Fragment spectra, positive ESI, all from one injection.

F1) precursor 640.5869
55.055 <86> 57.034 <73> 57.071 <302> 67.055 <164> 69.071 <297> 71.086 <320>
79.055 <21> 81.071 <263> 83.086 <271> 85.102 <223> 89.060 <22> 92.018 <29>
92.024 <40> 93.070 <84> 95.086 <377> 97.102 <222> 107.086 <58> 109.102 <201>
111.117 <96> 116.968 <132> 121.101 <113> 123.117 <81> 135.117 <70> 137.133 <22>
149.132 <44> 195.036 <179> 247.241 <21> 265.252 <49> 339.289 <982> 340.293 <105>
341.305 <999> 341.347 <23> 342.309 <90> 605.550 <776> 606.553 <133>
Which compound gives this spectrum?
DG 18:0_18:1, C39H74O5, [M+NH4]+; diacylglycerol by its class-specific fragments. Retention time: 16.5 min.
Peak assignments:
  55.055: C4H7+
  57.034: C3H5O+
  57.071: C4H9+
  67.055: C5H7+
  69.071: C5H9+
  71.086: C5H11+
  81.071: C6H9+
  83.086: C6H11+
  85.102: C6H13+
  93.070: C7H9+
  95.086: C7H11+
  97.102: C7H13+
  107.086: C8H11+
  109.102: C8H13+
  111.117: C8H15+
  121.101: C9H13+
  123.117: C9H15+
  135.117: C10H15+
  149.132: C11H17+

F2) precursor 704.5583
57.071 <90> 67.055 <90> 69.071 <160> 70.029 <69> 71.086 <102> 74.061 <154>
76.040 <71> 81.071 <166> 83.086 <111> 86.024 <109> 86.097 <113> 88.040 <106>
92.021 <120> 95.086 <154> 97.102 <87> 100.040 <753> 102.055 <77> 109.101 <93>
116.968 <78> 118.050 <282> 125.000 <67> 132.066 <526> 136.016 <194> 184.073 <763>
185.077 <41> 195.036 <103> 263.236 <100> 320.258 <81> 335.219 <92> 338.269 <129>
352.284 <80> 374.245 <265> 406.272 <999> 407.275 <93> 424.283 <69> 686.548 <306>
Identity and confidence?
Lipid: PC O-31:1 (C39H78NO7P, [M+H]+). Retention time: 16.5 min.
Peak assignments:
  57.071: C4H9+
  67.055: C5H7+
  69.071: C5H9+
  70.029: C3H4NO+
  71.086: C5H11+
  74.061: C3H8NO+
  76.040: C2H6NO2+
  81.071: C6H9+
  83.086: C6H11+
  86.024: C3H4NO2+
  86.097: C5H12N+
  88.040: C3H6NO2+
  95.086: C7H11+
  97.102: C7H13+
  100.040: C4H6NO2+
  102.055: C4H8NO2+
  109.101: C8H13+
  118.050: C4H8NO3+
  125.000: C2H6O4P+
  132.066: C5H10NO3+
  136.016: C3H7NO3P+
  184.073: C5H15NO4P+
  338.269: C20H36NO3+
  374.245: C23H34O4+•
  424.283: C20H43NO6P+
  686.548: C39H77NO6P+ loss of H2O

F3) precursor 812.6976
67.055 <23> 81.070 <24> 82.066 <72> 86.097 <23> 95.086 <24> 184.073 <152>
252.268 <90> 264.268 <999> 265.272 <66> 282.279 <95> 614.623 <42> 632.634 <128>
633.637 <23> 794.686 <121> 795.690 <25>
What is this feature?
[M+H]+ of HexCer 18:1;O2/24:0, C48H93NO8 (rule-based lipid annotation). Retention time: 16.6 min.
Peak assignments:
  82.066: C5H8N+

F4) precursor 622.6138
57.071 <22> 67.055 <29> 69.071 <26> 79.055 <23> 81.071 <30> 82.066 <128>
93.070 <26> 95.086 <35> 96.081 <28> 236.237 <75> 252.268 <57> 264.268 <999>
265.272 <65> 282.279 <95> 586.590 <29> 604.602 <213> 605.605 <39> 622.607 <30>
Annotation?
[M+H]+ of Cer 18:1;O2/22:0, C40H79NO3 (rule-based lipid annotation). Retention time: 16.6 min.
Peak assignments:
  82.066: C5H8N+
  236.237: C16H30N+
  282.279: C18H36NO+

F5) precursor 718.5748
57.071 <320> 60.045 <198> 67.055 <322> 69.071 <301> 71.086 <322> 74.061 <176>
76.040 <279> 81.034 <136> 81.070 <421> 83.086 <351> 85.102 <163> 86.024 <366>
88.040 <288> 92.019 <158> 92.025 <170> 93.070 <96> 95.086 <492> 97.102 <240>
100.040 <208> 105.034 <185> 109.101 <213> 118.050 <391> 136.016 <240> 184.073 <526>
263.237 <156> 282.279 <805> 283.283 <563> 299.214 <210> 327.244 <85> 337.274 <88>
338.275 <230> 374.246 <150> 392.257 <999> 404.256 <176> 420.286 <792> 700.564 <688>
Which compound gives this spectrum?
[M+H]+ of PC O-32:1, C40H80NO7P (rule-based lipid annotation). Retention time: 16.6 min.
Peak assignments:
  57.071: C4H9+
  60.045: C2H6NO+
  67.055: C5H7+
  69.071: C5H9+
  71.086: C5H11+
  74.061: C3H8NO+
  76.040: C2H6NO2+
  81.034: C5H5O+
  81.070: C6H9+
  83.086: C6H11+
  85.102: C6H13+
  86.024: C3H4NO2+
  88.040: C3H6NO2+
  92.025: C6H4O+•
  93.070: C7H9+
  95.086: C7H11+
  97.102: C7H13+
  100.040: C4H6NO2+
  105.034: C7H5O+
  109.101: C8H13+
  118.050: C4H8NO3+
  136.016: C3H7NO3P+
  184.073: C5H15NO4P+
  263.237: C18H31O+
  337.274: C21H37O3+
  374.246: C19H37NO4P+
  392.257: C19H39NO5P+
  700.564: C40H79NO6P+ loss of H2O

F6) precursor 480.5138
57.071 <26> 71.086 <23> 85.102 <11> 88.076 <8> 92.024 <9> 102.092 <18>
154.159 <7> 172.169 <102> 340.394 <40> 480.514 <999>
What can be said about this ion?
C32H66NO+; most likely C32H65NO as [M+H]+. No structure assigned. Class: Fatty Acyls. (p = 0.91). Retention time: 16.6 min.
Candidates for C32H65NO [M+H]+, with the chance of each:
  CCCCCCCCCCCCCCCCCCCCCCN(C)C(=O)CCCCCCCC (in silico): 0.15
  other: 0.85
Peak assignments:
  57.071: C4H9+
  71.086: C5H11+
  85.102: C6H13+
  88.076: C4H10NO+
  102.092: C5H12NO+
  154.159: C10H20N+
  172.169: C10H22NO+
  480.514: C32H66NO+ (precursor)

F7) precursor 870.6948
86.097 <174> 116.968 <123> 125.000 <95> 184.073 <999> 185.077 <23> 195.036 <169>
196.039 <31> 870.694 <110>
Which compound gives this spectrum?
PC 42:2, C50H96NO8P, [M+H]+; phosphatidylcholine by its class-specific fragments. Retention time: 16.6 min.
Peak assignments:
  86.097: C5H12N+
  125.000: C2H6O4P+
  184.073: C5H15NO4P+
  870.694: C50H97NO8P+ (precursor)

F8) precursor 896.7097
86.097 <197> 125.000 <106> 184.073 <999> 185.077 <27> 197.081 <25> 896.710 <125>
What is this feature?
PC 44:3, C52H98NO8P, [M+H]+; phosphatidylcholine by its class-specific fragments. Retention time: 16.6 min.
Peak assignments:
  86.097: C5H12N+
  125.000: C2H6O4P+
  184.073: C5H15NO4P+
  896.710: C52H99NO8P+ (precursor)

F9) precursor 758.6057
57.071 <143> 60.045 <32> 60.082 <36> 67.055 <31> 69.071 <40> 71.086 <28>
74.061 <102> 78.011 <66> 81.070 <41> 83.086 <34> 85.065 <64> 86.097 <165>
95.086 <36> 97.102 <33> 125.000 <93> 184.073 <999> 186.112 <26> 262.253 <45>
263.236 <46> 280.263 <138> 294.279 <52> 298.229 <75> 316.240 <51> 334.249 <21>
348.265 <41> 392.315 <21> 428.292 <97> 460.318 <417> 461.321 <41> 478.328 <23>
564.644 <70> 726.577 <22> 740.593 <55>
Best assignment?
The ion is C43H85NO7P+. Class: Glycerophospholipids. (p = 0.92). Retention time: 16.7 min.
Peak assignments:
  57.071: C4H9+
  69.071: C5H9+
  74.061: C3H8NO+
  81.070: C6H9+
  85.065: C5H9O+
  86.097: C5H12N+
  125.000: C2H6O4P+
  184.073: C5H15NO4P+
  262.253: C18H32N+

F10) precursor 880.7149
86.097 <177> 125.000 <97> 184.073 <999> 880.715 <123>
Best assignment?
ether phosphatidylcholine; PC O-44:4; C52H98NO7P; [M+H]+. Retention time: 16.8 min.
Peak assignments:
  86.097: C5H12N+
  125.000: C2H6O4P+
  184.073: C5H15NO4P+
  880.715: C52H99NO7P+ (precursor)

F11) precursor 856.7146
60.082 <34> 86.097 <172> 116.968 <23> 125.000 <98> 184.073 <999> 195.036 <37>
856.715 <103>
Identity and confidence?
[M+H]+ of PC O-42:2, C50H98NO7P (rule-based lipid annotation). Sum composition; the individual chains are not resolved. Retention time: 16.8 min.
Peak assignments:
  86.097: C5H12N+
  125.000: C2H6O4P+
  184.073: C5H15NO4P+
  856.715: C50H99NO7P+ (precursor)

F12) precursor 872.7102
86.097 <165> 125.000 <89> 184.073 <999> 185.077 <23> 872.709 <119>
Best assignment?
Fragments are those of a phosphatidylcholine. Mass fits PC 42:1, C50H98NO8P, as [M+H]+. Retention time: 16.9 min.
Peak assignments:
  86.097: C5H12N+
  125.000: C2H6O4P+
  184.073: C5H15NO4P+
  872.709: C50H99NO8P+ (precursor)

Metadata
Organism: Homo sapiens
Instrument: Q-Exactive MS
Study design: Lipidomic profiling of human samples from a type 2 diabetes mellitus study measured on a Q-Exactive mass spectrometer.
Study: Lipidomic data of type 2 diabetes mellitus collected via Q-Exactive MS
Tags: metabolomics
